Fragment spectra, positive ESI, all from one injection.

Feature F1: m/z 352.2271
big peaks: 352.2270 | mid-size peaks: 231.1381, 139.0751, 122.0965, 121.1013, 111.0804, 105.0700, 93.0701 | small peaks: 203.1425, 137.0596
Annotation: Ion C23H30NO2+, likely [M+H]+ of C23H29NO2; structure open. Observed at 10.3 min.

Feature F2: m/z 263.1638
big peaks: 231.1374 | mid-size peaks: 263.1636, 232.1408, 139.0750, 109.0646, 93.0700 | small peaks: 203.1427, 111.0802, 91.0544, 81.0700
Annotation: Ion formula C16H23O3+; adduct and structure open. Observed at 10.0 min.

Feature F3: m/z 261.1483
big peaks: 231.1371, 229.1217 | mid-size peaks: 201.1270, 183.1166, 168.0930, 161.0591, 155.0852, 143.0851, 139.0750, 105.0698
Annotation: Ion C16H21O3+, likely [M+H]+ of C16H20O3; structure open. Observed at 9.6 min.

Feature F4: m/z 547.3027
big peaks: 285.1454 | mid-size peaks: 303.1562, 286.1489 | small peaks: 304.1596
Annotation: Fragments: 303.1562 C16H24NaO4+, 285.1454 C16H22NaO3+. Ion formula C32H44NaO6+; adduct and structure open. Observed at 10.0 min.

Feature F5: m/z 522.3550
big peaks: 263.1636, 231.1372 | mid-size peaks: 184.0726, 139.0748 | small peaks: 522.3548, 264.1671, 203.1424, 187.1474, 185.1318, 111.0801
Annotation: Ion formula C26H53NO7P+; adduct and structure open. Observed at 10.0 min.

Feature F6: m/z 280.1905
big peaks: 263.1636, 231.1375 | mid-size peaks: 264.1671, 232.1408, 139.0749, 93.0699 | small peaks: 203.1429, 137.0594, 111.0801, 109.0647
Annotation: Ion formula C16H26NO3+; adduct and structure open. Observed at 10.1 min.

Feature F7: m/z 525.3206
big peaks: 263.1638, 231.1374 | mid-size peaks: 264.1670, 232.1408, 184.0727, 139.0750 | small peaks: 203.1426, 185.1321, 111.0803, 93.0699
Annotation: Ion formula C32H45O6+; adduct and structure open. Observed at 10.0 min.

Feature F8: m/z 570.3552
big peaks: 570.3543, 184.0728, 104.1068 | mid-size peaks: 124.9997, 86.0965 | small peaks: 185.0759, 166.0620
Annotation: LPC 22:5, C30H52NO7P, [M+H]+; lysophosphatidylcholine by its class-specific fragments. Observed at 9.8 min.

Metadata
Source: Verongula (sponge)
Run details: extract: dichloromethane-methanol (1:1); material: frozen sponge tissue; method: C18 reversed phase, positive ESI, Bruker ImpactII Qq-TOF
Title: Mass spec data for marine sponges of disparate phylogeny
